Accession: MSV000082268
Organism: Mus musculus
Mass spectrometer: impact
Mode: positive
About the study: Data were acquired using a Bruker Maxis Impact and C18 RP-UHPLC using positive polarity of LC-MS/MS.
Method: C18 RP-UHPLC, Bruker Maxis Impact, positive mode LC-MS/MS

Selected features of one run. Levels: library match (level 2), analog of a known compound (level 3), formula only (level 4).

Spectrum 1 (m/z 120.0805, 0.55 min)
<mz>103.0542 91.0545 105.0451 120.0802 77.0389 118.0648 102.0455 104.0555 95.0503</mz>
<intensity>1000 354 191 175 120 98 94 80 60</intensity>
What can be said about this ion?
Composition C8H10N+; not identified further. Possibly formed in the source.
Peak assignments: 103.0542 C8H7+ loss of NH3; 91.0545 C7H7+ loss of CH3N; 77.0389 C6H5+ loss of C2H5N

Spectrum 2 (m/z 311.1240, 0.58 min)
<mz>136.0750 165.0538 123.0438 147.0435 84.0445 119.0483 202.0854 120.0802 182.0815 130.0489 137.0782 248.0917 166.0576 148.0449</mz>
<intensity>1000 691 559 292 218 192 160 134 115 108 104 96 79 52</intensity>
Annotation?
Putatively Glutamyltyrosine (C14H18N2O6, [M+H]+): c1cc(O)ccc1CC(NC(=O)CCC(N)C(=O)O)C(=O)O.
Peak assignments: 248.0917 C13H14NO4+ loss of CH5NO2; 202.0854 C12H12NO2+ loss of C2H7NO4; 182.0815 C9H12NO3+ loss of C5H7NO3; 165.0538 C9H9O3+ loss of C5H10N2O3; 147.0435 C9H7O2+ loss of C5H12N2O4; 136.0750 C8H10NO+ tyrosine immonium; 130.0489 C5H8NO3+ loss of C9H11NO3; 123.0438 C7H7O2+ loss of C7H12N2O4; 119.0483 C8H7O+ loss of C6H12N2O5; 84.0445 C4H6NO+

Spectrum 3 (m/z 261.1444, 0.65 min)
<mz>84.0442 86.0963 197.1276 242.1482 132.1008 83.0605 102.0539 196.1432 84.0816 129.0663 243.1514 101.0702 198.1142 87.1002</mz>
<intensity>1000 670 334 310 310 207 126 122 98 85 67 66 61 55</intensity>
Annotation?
Likely formula C11H20N2O5 ([M+H]+, ion C11H21N2O5+).
Peak assignments: 197.1276 C10H17N2O2+ loss of CH2O2 + H2O; 132.1008 C6H14NO2+ loss of C5H7NO3; 129.0663 C5H9N2O2+ loss of C6H12O3; 102.0539 C4H8NO2+ loss of C7H13NO3; 101.0702 C4H9N2O+ loss of C7H12O4; 86.0963 C5H12N+ loss of C6H9NO5; 84.0442 C4H6NO+ loss of C7H15NO4; 83.0605 C4H7N2+ loss of C7H14O5
Structure candidates for C11H20N2O5 [M+H]+, most likely first: glutamylisoleucine, CCC(C)C(NC(=O)C(N)CCC(=O)O)C(=O)O: 0.43; Glu-Leu, CC(C)CC(NC(=O)C(N)CCC(=O)O)C(=O)O: 0.03; gamma-Glu-Ile, CCC(C)C(NC(=O)CCC(N)C(=O)O)C(=O)O: 0.03; something else: 0.51

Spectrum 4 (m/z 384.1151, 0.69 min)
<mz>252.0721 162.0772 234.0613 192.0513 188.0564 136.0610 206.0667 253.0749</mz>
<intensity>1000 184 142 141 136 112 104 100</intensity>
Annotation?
[M+H]+ of S-N6-succinyladenosine (C14H17N5O8); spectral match. O=C(O)CC(Nc1ncnc2c1ncn2C1OC(CO)C(O)C1O)C(=O)O No standard was run, so an isomer is possible.
Peak assignments: 252.0721 C9H10N5O4+ loss of C5H8O4; 234.0613 C9H8N5O3+ loss of C5H10O5; 206.0667 C8H8N5O2+ loss of C6H10O6; 192.0513 C7H6N5O2+ loss of C7H12O6; 188.0564 C8H6N5O+ loss of C6H12O7; 162.0772 C7H8N5+

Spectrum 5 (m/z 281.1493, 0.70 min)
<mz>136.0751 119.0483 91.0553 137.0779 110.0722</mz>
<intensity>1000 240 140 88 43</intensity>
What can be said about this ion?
Tyrosyl-Valine, CC(C)C(NC(=O)C(N)Cc1ccc(O)cc1)C(=O)O or a close isomer (C14H20N2O4, [M+H]+).
Peak assignments: 136.0751 C8H10NO+ loss of C6H11NO3; 119.0483 C8H7O+ loss of C6H14N2O3
Structure candidates for C14H20N2O4 [M+H]+, most likely first: Tyrosyl-Valine, CC(C)C(NC(=O)C(N)Cc1ccc(O)cc1)C(=O)O: 0.96; something else: 0.04

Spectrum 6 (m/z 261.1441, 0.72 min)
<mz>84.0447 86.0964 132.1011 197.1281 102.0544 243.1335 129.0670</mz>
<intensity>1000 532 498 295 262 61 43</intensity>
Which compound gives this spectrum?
Likely formula C11H20N2O5 ([M+H]+, ion C11H21N2O5+). Class: Carboxylic acids and derivatives.
Peak assignments: 243.1335 C11H19N2O4+ loss of H2O; 197.1281 C10H17N2O2+ loss of CH2O2 + H2O; 132.1011 C6H14NO2+ loss of C5H7NO3; 102.0544 C4H8NO2+ loss of C7H13NO3; 86.0964 C5H12N+ loss of C6H9NO5; 84.0447 C4H6NO+ loss of C7H15NO4
Structure candidates for C11H20N2O5 [M+H]+, most likely first: Glu-Leu, CC(C)CC(NC(=O)C(N)CCC(=O)O)C(=O)O: 0.50; glutamylisoleucine, CCC(C)C(NC(=O)C(N)CCC(=O)O)C(=O)O: 0.04; something else: 0.46

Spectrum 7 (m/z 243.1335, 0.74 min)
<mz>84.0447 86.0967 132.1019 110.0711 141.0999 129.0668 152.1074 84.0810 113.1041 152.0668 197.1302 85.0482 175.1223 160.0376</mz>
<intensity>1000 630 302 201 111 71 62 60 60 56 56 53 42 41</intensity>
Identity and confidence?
Composition C11H19N2O4+; not identified further.
Peak assignments: 152.1074 C9H14NO+ loss of C2H5NO3; 132.1019 C6H14NO2+ loss of C5H5NO2; 86.0967 C5H12N+ loss of C6H7NO4; 84.0810 C5H10N+ loss of C6H9NO4; 84.0447 C4H6NO+ loss of C7H13NO3

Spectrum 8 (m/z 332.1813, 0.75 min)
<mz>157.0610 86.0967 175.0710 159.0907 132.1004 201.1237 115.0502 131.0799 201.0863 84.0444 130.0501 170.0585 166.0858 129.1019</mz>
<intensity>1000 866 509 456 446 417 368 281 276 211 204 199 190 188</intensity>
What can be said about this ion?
Likely formula C14H25N3O6 ([M+H]+, ion C14H26N3O6+).
Peak assignments: 201.1237 C9H17N2O3+ loss of C5H9NO3; 201.0863 C8H13N2O4+ loss of C6H13NO2; 175.0710 C6H11N2O4+ loss of C8H15NO2; 166.0858 C9H12NO2+ loss of C5H14N2O4; 159.0907 C10H11N2+ loss of C4H15NO6; 157.0610 C6H9N2O3+ loss of C8H17NO3; 130.0501 C5H8NO3+; 129.1019 C6H13N2O+; 115.0502 C4H7N2O2+; 86.0967 C5H12N+; 84.0444 C4H6NO+

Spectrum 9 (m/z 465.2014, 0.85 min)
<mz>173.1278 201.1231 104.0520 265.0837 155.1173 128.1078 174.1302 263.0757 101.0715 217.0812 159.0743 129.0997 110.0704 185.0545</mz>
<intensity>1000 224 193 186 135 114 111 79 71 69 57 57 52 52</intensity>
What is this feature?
Likely formula C18H32N4O8S ([M+H]+, ion C18H33N4O8S+). Class: Carboxylic acids and derivatives.
Peak assignments: 265.0837 C9H17N2O5S+; 263.0757 C10H15O8+; 217.0812 C8H13N2O5+; 201.1231 C9H17N2O3+; 185.0545 C7H9N2O4+; 173.1278 C8H17N2O2+; 155.1173 C8H15N2O+; 110.0704 C5H8N3+; 104.0520 C4H10NS+; 101.0715 C4H9N2O+
Structure candidates for C18H32N4O8S [M+H]+, most likely first: CSCCC(NC(=O)C(NC(=O)C(N)C(C)O)C(C)C)C(=O)NC(CC(=O)O)C(=O)O (in silico): 0.19; something else: 0.81

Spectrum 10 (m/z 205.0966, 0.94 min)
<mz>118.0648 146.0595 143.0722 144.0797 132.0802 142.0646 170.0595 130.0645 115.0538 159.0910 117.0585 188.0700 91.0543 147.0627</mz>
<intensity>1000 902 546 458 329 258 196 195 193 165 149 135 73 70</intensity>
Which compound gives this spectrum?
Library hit: Tryptophan; C11H12N2O2; [M+H]+; NC(Cc1c[nH]c2ccccc12)C(=O)O.
Peak assignments: 188.0700 C11H10NO2+ loss of NH3; 170.0595 C11H8NO+ loss of H2O + NH3; 159.0910 C10H11N2+ tryptophan immonium; 146.0595 C9H8NO+ loss of C2H5NO; 144.0797 C10H10N+ loss of CH3NO2; 143.0722 C10H9N+•; 142.0646 C10H8N+ loss of CH5NO2; 132.0802 C9H10N+ loss of C2H3NO2; 130.0645 C9H8N+ indolylmethyl (quinolinium); 118.0648 C8H8N+ loss of C3H5NO2; 115.0538 C9H7+ loss of C2H6N2O2; 91.0543 C7H7+ loss of C4H6N2O2

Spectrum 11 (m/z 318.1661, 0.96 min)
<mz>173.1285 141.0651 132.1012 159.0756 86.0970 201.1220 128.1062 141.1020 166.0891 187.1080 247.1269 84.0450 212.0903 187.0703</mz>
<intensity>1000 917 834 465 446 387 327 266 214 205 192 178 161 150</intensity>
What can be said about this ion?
Likely formula C13H23N3O6 ([M+H]+, ion C13H24N3O6+).
Peak assignments: 212.0903 C10H14NO4+ loss of C3H10N2O2; 201.1220 C9H17N2O3+ loss of C4H7NO3; 187.1080 C8H15N2O3+ loss of C5H9NO3; 187.0703 C7H11N2O4+ loss of C6H13NO2; 173.1285 C8H17N2O2+ loss of C5H7NO4; 159.0756 C6H11N2O3+ loss of C7H13NO3; 141.1020 C7H13N2O+ loss of C6H11NO5; 141.0651 C6H9N2O2+ loss of C7H15NO4; 132.1012 C6H14NO2+ loss of C7H10N2O4; 128.1062 C7H14NO+ loss of C6H10N2O5; 86.0970 C5H12N+; 84.0450 C4H6NO+

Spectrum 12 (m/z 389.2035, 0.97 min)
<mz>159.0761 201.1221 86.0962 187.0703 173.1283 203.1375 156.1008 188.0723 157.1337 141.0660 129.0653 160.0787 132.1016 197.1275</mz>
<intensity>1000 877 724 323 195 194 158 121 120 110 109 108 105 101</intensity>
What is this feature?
Likely formula C16H28N4O7 ([M+H]+, ion C16H29N4O7+).
Peak assignments: 203.1375 C9H19N2O3+ loss of C7H10N2O4; 201.1221 C9H17N2O3+ loss of C7H12N2O4; 197.1275 C10H17N2O2+ loss of C6H12N2O5; 187.0703 C7H11N2O4+; 173.1283 C8H17N2O2+; 159.0761 C6H11N2O3+; 157.1337 C8H17N2O+; 156.1008 C8H14NO2+; 141.0660 C6H9N2O2+; 132.1016 C6H14NO2+; 129.0653 C5H9N2O2+; 86.0962 C5H12N+
